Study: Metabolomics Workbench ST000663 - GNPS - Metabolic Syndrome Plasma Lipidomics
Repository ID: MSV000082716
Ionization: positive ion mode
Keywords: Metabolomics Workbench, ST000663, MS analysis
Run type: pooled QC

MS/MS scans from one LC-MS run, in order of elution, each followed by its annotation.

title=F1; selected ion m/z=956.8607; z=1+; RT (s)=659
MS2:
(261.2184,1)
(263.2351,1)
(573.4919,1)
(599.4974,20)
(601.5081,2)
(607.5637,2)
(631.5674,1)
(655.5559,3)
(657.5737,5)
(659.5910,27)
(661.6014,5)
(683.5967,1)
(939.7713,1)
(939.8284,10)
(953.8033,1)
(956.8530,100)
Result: Formula only (level 4): ion C61H114NO6+; adduct uncertain.
Peak formulas, by exact mass: m/z 956.8530 C61H114NO6+ (precursor) | m/z 683.5967 C45H79O4+ | m/z 607.5637 C39H75O4+

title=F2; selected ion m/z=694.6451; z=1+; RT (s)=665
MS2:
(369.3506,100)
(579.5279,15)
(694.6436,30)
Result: Fragments are those of a cholesteryl ester. Mass fits CE 20:2, C47H80O2, as [M+NH4]+. The chain is known only by its carbons and double bonds.
Peak formulas, by exact mass: m/z 694.6436 C47H84NO2+ (precursor) | m/z 369.3506 C27H45+

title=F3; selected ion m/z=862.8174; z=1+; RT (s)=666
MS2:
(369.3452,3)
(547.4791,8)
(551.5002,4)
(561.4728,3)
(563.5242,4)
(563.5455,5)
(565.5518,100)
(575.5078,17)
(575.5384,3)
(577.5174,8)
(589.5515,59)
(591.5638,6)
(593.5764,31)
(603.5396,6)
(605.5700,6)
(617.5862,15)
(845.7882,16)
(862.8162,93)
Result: Composition C55H108NO5+; not identified further. Likely class: Glycerolipids.
Peak formulas, by exact mass: m/z 862.8162 C55H108NO5+ (precursor) | m/z 845.7882 C55H105O5+ loss of NH3 | m/z 617.5862 C41H77O3+ | m/z 589.5515 C39H73O3+ | m/z 577.5174 C37H69O4+ | m/z 565.5518 C37H73O3+

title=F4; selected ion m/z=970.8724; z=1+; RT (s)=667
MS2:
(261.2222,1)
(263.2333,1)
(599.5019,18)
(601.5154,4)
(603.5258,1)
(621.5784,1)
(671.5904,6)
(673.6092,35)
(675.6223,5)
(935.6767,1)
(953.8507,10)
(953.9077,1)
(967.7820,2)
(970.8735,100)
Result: Level 3: TG 59:4 | C62H112O6 | [M+NH4]+.
Peak formulas, by exact mass: m/z 970.8735 C62H116NO6+ (precursor) | m/z 953.8507 C62H113O6+ loss of NH3 | m/z 673.6092 C44H81O4+ | m/z 601.5154 C39H69O4+ | m/z 599.5019 C39H67O4+

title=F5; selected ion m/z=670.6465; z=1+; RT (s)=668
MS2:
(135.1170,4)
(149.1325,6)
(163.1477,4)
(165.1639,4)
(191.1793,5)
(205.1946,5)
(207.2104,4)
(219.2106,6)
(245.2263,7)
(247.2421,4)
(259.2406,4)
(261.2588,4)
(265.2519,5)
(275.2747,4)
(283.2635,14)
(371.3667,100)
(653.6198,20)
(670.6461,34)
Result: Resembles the [M+NH4]+ spectrum of CE 18:1 (m/z 668.6340); the precursor differs by +H2. (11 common, 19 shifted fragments) So [M+NH4]+ of C45H80O2. The scaffold is a hypothesis.
Peak formulas, by exact mass: m/z 670.6461 C45H84NO2+ (precursor) | m/z 371.3667 C27H47+ | m/z 261.2588 C19H33+ | m/z 259.2406 C19H31+ | m/z 247.2421 C18H31+ | m/z 245.2263 C18H29+ | m/z 219.2106 C16H27+ | m/z 207.2104 C15H27+ | m/z 205.1946 C15H25+ | m/z 191.1793 C14H23+ | m/z 165.1639 C12H21+ | m/z 163.1477 C12H19+ | m/z 149.1325 C11H17+ | m/z 135.1170 C10H15+

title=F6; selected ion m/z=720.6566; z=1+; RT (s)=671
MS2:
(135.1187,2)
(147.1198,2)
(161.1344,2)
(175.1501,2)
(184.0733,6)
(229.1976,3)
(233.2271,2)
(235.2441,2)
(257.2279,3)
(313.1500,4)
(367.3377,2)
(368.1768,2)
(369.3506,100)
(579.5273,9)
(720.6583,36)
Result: CE 22:3, C49H82O2, [M+NH4]+; cholesteryl ester by its class-specific fragments. The chain is known only by its carbons and double bonds.
Peak formulas, by exact mass: m/z 720.6583 C49H86NO2+ (precursor) | m/z 369.3506 C27H45+

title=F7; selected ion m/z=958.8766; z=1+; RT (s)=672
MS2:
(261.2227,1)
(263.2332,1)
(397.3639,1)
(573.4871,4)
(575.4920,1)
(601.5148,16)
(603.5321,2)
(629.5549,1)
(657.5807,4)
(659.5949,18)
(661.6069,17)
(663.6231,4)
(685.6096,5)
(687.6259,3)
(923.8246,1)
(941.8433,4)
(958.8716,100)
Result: Composition C61H116NO6+; not identified further. Likely class: Glycerolipids.
Peak formulas, by exact mass: m/z 958.8716 C61H116NO6+ (precursor) | m/z 687.6259 C45H83O4+ | m/z 685.6096 C45H81O4+ | m/z 663.6231 C43H83O4+ | m/z 659.5949 C43H79O4+ | m/z 657.5807 C43H77O4+ | m/z 603.5321 C39H71O4+ | m/z 601.5148 C39H69O4+ | m/z 573.4871 C37H65O4+ | m/z 261.2227 C18H29O+

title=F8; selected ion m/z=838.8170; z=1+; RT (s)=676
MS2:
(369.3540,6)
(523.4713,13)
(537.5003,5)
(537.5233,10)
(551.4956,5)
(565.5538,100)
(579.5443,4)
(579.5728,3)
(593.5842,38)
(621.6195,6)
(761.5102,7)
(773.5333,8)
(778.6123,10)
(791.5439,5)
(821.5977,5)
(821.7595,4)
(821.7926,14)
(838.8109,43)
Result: Ion formula probably C53H108NO5+.
Peak formulas, by exact mass: m/z 821.7926 C53H105O5+ loss of NH3 | m/z 621.6195 C41H81O3+ | m/z 593.5842 C39H77O3+ | m/z 565.5538 C37H73O3+ | m/z 537.5233 C35H69O3+ | m/z 369.3540 C27H45+

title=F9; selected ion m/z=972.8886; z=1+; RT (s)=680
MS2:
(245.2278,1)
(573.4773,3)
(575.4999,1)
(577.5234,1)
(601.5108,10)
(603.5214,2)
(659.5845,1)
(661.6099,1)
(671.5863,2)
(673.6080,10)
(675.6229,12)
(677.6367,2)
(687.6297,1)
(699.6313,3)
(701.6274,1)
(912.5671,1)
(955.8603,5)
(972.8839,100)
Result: Precursor ion composition C62H118NO6+; no structure assigned.
Peak formulas, by exact mass: m/z 972.8839 C62H118NO6+ (precursor) | m/z 955.8603 C62H115O6+ loss of NH3 | m/z 699.6313 C46H83O4+ | m/z 687.6297 C45H83O4+ | m/z 675.6229 C44H83O4+ | m/z 673.6080 C44H81O4+ | m/z 661.6099 C43H81O4+ | m/z 577.5234 C37H69O4+ | m/z 575.4999 C37H67O4+ | m/z 245.2278 C18H29+

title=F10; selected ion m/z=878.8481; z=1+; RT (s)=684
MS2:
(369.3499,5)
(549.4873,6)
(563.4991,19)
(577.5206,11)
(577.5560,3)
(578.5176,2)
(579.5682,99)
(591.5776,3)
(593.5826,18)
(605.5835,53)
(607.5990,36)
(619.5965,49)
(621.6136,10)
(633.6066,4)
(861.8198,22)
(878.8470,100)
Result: Ion C56H112NO5+, likely [M+NH4]+ of C56H108O5; structure open. Likely class: Glycerolipids.
Peak formulas, by exact mass: m/z 878.8470 C56H112NO5+ (precursor) | m/z 861.8198 C56H109O5+ loss of NH3 | m/z 621.6136 C41H81O3+ | m/z 607.5990 C40H79O3+ | m/z 605.5835 C40H77O3+ | m/z 593.5826 C39H77O3+ | m/z 579.5682 C38H75O3+ | m/z 369.3499 C27H45+

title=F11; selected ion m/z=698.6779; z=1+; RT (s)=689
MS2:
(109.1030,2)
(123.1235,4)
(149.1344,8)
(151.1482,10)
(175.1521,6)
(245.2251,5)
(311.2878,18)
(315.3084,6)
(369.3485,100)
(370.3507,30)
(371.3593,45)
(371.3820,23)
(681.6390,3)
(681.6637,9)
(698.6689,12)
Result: Level 3: CE 20:0 | C47H84O2 | [M+NH4]+. The spectrum gives chain length, not branching or attachment site.
Peak formulas, by exact mass: m/z 369.3485 C27H45+ | m/z 245.2251 C18H29+ | m/z 151.1482 C11H19+

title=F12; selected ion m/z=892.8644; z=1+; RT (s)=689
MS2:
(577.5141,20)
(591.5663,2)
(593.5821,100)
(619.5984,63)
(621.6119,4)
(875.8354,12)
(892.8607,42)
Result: Ion formula probably C57H114NO5+.
Peak formulas, by exact mass: m/z 892.8607 C57H114NO5+ (precursor) | m/z 875.8354 C57H111O5+ loss of NH3 | m/z 619.5984 C41H79O3+ | m/z 593.5821 C39H77O3+

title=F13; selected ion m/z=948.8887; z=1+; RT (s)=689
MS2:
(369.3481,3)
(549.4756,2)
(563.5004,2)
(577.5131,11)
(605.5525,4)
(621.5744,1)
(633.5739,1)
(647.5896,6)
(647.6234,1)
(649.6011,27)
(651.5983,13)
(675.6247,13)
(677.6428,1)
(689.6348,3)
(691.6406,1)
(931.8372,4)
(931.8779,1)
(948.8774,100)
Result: Composition C60H118NO6+; not identified further. Likely class: Glycerolipids.
Peak formulas, by exact mass: m/z 677.6428 C44H85O4+ | m/z 675.6247 C44H83O4+ | m/z 605.5525 C39H73O4+ | m/z 563.5004 C36H67O4+

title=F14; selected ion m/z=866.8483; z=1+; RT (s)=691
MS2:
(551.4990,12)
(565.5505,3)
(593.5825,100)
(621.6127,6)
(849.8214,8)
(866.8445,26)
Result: Ion formula probably C55H112NO5+.
Peak formulas, by exact mass: m/z 866.8445 C55H112NO5+ (precursor) | m/z 849.8214 C55H109O5+ loss of NH3 | m/z 621.6127 C41H81O3+ | m/z 593.5825 C39H77O3+

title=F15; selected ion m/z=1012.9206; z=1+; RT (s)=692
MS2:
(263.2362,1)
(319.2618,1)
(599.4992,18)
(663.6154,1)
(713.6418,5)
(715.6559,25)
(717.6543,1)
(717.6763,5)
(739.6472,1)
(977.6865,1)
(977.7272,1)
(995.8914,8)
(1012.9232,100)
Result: Lipid: TG 62:4 (C65H118O6, [M+NH4]+).
Peak formulas, by exact mass: m/z 1012.9232 C65H122NO6+ (precursor) | m/z 995.8914 C65H119O6+ loss of NH3 | m/z 717.6763 C47H89O4+ | m/z 715.6559 C47H87O4+ | m/z 713.6418 C47H85O4+ | m/z 599.4992 C39H67O4+ | m/z 263.2362 C18H31O+

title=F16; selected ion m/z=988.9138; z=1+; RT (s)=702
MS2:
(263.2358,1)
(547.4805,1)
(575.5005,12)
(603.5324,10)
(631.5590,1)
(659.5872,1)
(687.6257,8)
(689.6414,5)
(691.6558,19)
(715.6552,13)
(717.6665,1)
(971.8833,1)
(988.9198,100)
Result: Ion formula probably C63H122NO6+.
Peak formulas, by exact mass: m/z 988.9198 C63H122NO6+ (precursor) | m/z 715.6552 C47H87O4+ | m/z 691.6558 C45H87O4+ | m/z 689.6414 C45H85O4+ | m/z 687.6257 C45H83O4+ | m/z 603.5324 C39H71O4+ | m/z 575.5005 C37H67O4+

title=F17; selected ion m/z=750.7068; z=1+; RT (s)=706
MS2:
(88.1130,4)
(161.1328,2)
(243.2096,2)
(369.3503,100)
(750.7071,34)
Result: Fragments are those of a cholesteryl ester. Mass fits CE 24:2, C51H88O2, as [M+NH4]+.
Peak formulas, by exact mass: m/z 750.7071 C51H92NO2+ (precursor) | m/z 369.3503 C27H45+

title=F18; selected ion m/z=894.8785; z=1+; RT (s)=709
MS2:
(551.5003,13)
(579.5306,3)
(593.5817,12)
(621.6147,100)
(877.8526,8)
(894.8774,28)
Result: Ion formula probably C57H116NO5+.
Peak formulas, by exact mass: m/z 894.8774 C57H116NO5+ (precursor) | m/z 877.8526 C57H113O5+ loss of NH3 | m/z 621.6147 C41H81O3+ | m/z 593.5817 C39H77O3+

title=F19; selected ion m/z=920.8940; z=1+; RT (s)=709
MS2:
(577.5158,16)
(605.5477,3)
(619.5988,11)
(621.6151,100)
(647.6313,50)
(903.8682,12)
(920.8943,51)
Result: Ion formula probably C59H118NO5+.
Peak formulas, by exact mass: m/z 920.8943 C59H118NO5+ (precursor) | m/z 903.8682 C59H115O5+ loss of NH3 | m/z 647.6313 C43H83O3+ | m/z 621.6151 C41H81O3+ | m/z 619.5988 C41H79O3+

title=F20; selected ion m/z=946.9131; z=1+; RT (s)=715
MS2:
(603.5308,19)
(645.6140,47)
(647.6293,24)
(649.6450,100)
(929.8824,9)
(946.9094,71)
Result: Ion formula probably C61H120NO5+.
Peak formulas, by exact mass: m/z 946.9094 C61H120NO5+ (precursor) | m/z 929.8824 C61H117O5+ loss of NH3 | m/z 649.6450 C43H85O3+ | m/z 647.6293 C43H83O3+ | m/z 645.6140 C43H81O3+

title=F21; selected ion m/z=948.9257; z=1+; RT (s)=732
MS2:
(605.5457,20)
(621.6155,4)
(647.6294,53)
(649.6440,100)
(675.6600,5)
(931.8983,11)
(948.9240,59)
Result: Ion formula probably C61H122NO5+.
Peak formulas, by exact mass: m/z 948.9240 C61H122NO5+ (precursor) | m/z 931.8983 C61H119O5+ loss of NH3 | m/z 675.6600 C45H87O3+ | m/z 649.6440 C43H85O3+ | m/z 647.6294 C43H83O3+ | m/z 621.6155 C41H81O3+

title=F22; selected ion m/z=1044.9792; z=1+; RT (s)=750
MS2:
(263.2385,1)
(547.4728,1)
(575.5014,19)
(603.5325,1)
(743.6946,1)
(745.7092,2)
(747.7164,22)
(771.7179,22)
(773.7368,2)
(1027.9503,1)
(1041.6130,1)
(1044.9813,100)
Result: Ion C67H130NO6+, likely [M+NH4]+ of C67H126O6; structure open. Likely class: Glycerolipids.
Peak formulas, by exact mass: m/z 1044.9813 C67H130NO6+ (precursor) | m/z 773.7368 C51H97O4+ | m/z 771.7179 C51H95O4+ | m/z 747.7164 C49H95O4+ | m/z 745.7092 C49H93O4+ | m/z 743.6946 C49H91O4+ | m/z 575.5014 C37H67O4+

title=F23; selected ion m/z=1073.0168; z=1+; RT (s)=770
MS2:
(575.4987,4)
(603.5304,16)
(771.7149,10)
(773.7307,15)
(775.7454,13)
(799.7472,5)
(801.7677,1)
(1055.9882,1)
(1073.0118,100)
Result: Composition C69H134NO6+; not identified further. Likely class: Glycerolipids.
Peak formulas, by exact mass: m/z 1073.0118 C69H134NO6+ (precursor) | m/z 1055.9882 C69H131O6+ loss of NH3 | m/z 799.7472 C53H99O4+ | m/z 603.5304 C39H71O4+
